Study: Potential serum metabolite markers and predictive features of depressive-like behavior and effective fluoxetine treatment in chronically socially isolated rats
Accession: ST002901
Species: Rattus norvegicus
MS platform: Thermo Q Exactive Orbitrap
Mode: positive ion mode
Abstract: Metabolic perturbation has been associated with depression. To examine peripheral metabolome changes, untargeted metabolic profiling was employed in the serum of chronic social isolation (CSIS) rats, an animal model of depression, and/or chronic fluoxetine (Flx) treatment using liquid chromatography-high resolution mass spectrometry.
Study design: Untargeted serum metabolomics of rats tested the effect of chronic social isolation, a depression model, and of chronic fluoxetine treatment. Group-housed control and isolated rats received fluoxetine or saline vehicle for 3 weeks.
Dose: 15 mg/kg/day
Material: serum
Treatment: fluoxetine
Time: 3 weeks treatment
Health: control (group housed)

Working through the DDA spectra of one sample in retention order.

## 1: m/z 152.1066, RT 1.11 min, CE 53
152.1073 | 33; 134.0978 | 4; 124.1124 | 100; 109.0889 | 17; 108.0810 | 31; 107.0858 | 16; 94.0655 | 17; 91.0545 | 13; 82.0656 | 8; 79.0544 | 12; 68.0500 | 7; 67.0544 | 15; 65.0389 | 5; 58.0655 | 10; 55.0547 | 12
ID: Assigned ions: 124.1124 C8H14N+, 108.0810 C7H10N+, 107.0858 C8H11+, 94.0655 C6H8N+. Ion formula C9H14NO+; adduct and structure open.

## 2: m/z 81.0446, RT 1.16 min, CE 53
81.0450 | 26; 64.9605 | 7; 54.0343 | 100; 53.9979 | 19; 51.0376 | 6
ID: Ion C4H5N2+, likely [M+H]+ of C4H4N2; structure open.
Ranked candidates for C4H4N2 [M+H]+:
0.30 Pyrimidine, c1cncnc1
0.28 Pyrazine, c1cnccn1
0.16 Pyridazine, c1ccnnc1
0.26 not listed

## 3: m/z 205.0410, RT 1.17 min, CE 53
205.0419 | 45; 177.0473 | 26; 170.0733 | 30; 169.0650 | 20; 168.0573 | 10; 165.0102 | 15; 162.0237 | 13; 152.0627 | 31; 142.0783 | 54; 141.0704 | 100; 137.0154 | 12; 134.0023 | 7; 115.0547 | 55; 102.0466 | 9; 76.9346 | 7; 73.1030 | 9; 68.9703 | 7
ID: Ion formula C12H10ClO+; adduct and structure open. Possibly formed in the source.

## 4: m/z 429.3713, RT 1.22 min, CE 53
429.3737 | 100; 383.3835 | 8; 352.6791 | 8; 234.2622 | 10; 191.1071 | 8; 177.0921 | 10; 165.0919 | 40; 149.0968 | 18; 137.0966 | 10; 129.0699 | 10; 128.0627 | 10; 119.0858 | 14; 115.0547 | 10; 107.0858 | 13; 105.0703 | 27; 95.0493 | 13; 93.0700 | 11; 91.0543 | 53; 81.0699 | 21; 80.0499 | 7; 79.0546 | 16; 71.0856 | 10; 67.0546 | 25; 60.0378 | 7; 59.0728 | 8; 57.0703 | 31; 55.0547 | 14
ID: Fragments: 165.0919 C10H13O2+, 91.0543 C7H7+. Ion formula C29H49O2+; adduct and structure open.

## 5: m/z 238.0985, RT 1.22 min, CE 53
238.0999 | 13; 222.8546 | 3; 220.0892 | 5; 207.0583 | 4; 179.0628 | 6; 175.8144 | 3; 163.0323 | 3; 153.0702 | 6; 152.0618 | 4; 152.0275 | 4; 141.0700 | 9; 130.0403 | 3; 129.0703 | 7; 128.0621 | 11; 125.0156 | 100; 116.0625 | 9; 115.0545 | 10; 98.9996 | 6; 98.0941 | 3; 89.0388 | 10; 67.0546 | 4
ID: Fragment formulas: 125.0156 C7H6Cl+, 89.0388 C7H5+. Ion formula C13H17ClNO+; adduct and structure open.

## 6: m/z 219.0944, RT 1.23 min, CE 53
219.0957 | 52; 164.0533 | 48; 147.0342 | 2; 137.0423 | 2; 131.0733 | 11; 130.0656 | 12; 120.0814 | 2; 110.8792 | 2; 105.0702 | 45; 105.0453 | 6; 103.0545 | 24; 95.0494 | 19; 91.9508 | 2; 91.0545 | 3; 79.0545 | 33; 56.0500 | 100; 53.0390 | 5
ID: Assigned ions: 164.0533 C9H10NS+, 130.0656 C9H8N+, 105.0702 C8H9+, 103.0545 C8H7+, 79.0545 C6H7+, 56.0500 C3H6N+. Ion C12H15N2S+, likely [M+H]+ of C12H14N2S; structure open. Class: Benzene and substituted derivatives.
Ranked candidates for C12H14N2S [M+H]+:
0.13 C#CCNC(=S)Nc1c(C)cccc1C (in silico)
0.87 not listed

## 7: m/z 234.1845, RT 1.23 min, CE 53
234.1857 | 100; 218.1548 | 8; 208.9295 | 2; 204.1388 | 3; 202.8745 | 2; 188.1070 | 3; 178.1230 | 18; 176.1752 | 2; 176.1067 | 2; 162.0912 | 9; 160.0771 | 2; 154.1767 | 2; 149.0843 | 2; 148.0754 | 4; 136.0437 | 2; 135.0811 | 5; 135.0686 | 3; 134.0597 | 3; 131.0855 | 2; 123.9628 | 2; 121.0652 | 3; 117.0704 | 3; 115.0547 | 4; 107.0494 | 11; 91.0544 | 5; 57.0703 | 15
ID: Fragments: 178.1230 C11H16NO+, 57.0703 C4H9+. Ion C15H24NO+, likely [M+H]+ of C15H23NO; structure open.
Ranked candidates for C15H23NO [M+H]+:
0.14 2,6-ditert-butyl-4-methanimidoylphenol, CC(C)(C)c1cc(C=N)cc(C(C)(C)C)c1O
0.86 not listed

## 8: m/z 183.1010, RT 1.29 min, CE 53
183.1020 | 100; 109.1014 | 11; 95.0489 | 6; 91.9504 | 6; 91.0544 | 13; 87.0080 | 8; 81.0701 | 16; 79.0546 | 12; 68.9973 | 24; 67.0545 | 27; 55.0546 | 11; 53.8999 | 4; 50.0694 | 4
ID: Peaks explained: 91.0544 C7H7+, 81.0701 C6H9+, 68.9973 C3HO2+, 67.0545 C5H7+. Ion C10H15O3+, likely [M+H]+ of C10H14O3; structure open. Class: Pyrans.
Ranked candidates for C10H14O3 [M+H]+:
0.20 4-hydroxy-6-pentylpyran-2-one, CCCCCc1cc(O)cc(=O)o1
0.08 4-hydroxy-6-[(2R)-pentan-2-yl]pyran-2-one, CCCC(C)c1cc(O)cc(=O)o1
0.07 6-butyl-4-hydroxy-5-methylpyran-2-one, CCCCc1oc(=O)cc(O)c1C
0.04 Fistupyrone, CC(C)CCc1cc(O)cc(=O)o1
0.04 5-ethyl-4-hydroxy-6-propylpyran-2-one, CCCc1oc(=O)cc(O)c1CC
0.57 not listed

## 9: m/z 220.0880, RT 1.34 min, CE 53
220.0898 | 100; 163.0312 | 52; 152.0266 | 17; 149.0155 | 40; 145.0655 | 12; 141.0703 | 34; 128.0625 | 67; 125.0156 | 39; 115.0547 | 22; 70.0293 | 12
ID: Main product ions: 163.0312 C10H8Cl+, 149.0155 C9H6Cl+. Ion formula C13H15ClN+; adduct and structure open. Class: Benzene and substituted derivatives.

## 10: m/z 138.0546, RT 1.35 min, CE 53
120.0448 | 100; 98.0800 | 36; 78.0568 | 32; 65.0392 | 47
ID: Fragments: 120.0448 C7H6NO+, 65.0392 C5H5+. Ion formula C7H8NO2+; adduct and structure open.

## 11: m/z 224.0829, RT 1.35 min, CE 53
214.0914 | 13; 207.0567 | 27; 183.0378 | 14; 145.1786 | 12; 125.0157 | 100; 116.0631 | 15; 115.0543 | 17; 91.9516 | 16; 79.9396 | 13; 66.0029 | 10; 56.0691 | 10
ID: Assigned ions: 125.0157 C7H6Cl+, 115.0543 C9H7+. Ion formula C12H15ClNO+; adduct and structure open.

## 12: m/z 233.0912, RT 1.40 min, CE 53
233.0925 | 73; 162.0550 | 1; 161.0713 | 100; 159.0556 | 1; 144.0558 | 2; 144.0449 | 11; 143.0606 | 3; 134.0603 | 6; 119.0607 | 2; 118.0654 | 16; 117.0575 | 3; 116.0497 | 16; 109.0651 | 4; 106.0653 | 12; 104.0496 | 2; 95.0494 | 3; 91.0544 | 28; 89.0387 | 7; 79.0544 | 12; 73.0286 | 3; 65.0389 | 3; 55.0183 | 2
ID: Fragments: 161.0713 C9H9N2O+, 118.0654 C8H8N+, 116.0497 C8H6N+, 91.0544 C7H7+. Ion C12H13N2O3+, likely [M+H]+ of C12H12N2O3; structure open. Class: Diazanaphthalenes.
Ranked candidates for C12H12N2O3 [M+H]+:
0.44 3-(8-methyl-4-oxoquinazolin-3-yl)propanoic acid, Cc1cccc2c(=O)n(CCC(=O)O)cnc12
0.06 3-(6-methyl-4-oxoquinazolin-3-yl)propanoic acid, Cc1ccc2ncn(CCC(=O)O)c(=O)c2c1
0.04 3-(5-methyl-4-oxoquinazolin-3-yl)propanoic acid, Cc1cccc2ncn(CCC(=O)O)c(=O)c12
0.46 not listed

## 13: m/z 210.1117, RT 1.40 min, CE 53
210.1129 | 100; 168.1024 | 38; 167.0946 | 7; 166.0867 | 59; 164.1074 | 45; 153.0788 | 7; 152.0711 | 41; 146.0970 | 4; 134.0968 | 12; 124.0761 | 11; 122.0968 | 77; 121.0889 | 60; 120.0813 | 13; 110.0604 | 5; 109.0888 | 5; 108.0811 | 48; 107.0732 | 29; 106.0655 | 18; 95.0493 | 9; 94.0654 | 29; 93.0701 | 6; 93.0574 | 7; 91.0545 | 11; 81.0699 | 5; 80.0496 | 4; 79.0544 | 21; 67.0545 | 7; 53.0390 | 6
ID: Peaks explained: 168.1024 C9H14NO2+, 166.0867 C9H12NO2+, 164.1074 C10H14NO+, 152.0711 C8H10NO2+, 122.0968 C8H12N+, 108.0811 C7H10N+. Ion C11H16NO3+, likely [M+H]+ of C11H15NO3; structure open. Class: Carboxylic acids and derivatives.

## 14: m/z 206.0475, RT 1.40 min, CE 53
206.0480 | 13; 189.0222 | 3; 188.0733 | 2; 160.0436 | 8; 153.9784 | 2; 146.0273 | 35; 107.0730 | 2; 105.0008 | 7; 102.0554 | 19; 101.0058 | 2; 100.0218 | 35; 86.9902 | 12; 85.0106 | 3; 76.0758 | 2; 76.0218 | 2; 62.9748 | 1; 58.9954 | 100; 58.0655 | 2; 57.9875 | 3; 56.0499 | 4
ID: Main product ions: 160.0436 C6H10NO2S+, 146.0273 C5H8NO2S+, 102.0554 C4H8NO2+, 100.0218 C4H6NS+, 86.9902 C3H3OS+, 58.9954 C2H3S+. Ion formula C7H12NO4S+; adduct and structure open.

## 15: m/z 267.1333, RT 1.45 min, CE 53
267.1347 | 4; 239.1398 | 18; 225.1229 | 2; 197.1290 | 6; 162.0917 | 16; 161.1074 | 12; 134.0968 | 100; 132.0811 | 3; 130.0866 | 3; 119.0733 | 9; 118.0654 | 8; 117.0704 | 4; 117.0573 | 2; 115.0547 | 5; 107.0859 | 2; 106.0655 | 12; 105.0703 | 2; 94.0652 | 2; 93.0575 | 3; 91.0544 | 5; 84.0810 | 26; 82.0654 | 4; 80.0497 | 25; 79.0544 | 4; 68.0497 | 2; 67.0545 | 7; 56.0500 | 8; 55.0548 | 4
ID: Peaks explained: 239.1398 C12H19N2O3+, 134.0968 C9H12N+, 84.0810 C5H10N+, 80.0497 C5H6N+. Ion C13H19N2O4+, likely [M+H]+ of C13H18N2O4; structure open.
Ranked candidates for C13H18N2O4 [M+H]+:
0.22 CC(=O)NC(CCCCn1cccc1C=O)C(=O)O (in silico)
0.78 not listed

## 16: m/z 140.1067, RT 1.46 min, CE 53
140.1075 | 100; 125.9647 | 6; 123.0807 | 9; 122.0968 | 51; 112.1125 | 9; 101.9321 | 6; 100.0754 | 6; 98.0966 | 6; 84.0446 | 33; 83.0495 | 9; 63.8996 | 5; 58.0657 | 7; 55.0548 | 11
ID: Fragment formulas: 122.0968 C8H12N+, 112.1125 C7H14N+, 84.0446 C4H6NO+, 55.0548 C4H7+. Ion formula C8H14NO+; adduct and structure open.

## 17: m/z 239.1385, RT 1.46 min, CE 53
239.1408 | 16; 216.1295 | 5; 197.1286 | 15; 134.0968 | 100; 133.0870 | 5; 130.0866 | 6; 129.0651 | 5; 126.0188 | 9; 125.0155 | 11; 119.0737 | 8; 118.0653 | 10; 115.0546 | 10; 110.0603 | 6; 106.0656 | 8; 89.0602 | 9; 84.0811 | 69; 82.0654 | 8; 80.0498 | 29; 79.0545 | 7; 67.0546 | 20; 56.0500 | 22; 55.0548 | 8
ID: Fragment formulas: 134.0968 C9H12N+, 84.0811 C5H10N+. Ion C12H19N2O3+, likely [M+H]+ of C12H18N2O3; structure open.
Ranked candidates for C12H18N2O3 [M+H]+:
0.22 CC(=O)NC(CCCCn1cccc1)C(=O)O (in silico)
0.78 not listed

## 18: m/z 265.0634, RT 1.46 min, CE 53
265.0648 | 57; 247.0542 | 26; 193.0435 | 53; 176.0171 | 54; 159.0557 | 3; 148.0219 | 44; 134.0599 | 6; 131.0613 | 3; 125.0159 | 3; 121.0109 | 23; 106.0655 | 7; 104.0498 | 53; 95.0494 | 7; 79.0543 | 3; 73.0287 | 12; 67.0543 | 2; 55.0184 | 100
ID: Main product ions: 193.0435 C9H9N2OS+, 176.0171 C9H6NOS+, 104.0498 C7H6N+, 55.0184 C3H3O+. Ion C12H13N2O3S+, likely [M+H]+ of C12H12N2O3S; structure open.

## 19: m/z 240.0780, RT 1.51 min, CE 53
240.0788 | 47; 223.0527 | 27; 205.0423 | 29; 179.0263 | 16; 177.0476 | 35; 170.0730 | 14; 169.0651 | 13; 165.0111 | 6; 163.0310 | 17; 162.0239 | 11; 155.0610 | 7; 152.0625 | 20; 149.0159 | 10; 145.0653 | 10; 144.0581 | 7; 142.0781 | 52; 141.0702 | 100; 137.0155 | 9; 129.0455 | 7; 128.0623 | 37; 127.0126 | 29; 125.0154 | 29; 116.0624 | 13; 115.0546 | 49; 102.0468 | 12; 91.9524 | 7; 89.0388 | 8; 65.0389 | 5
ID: Main product ions: 141.0702 C11H9+, 115.0546 C9H7+. Ion formula C12H15ClNO2+; adduct and structure open. Class: Benzene and substituted derivatives.

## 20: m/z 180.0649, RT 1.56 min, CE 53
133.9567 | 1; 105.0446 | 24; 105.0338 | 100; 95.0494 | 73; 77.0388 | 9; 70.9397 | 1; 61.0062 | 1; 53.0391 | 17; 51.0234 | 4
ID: Fragment formulas: 105.0338 C7H5O+, 95.0494 C6H7O+, 77.0388 C6H5+, 51.0234 C4H3+. Level 2: Hippuric acid | C9H9NO3 | [M+H]+ | O=C(O)CNC(=O)c1ccccc1
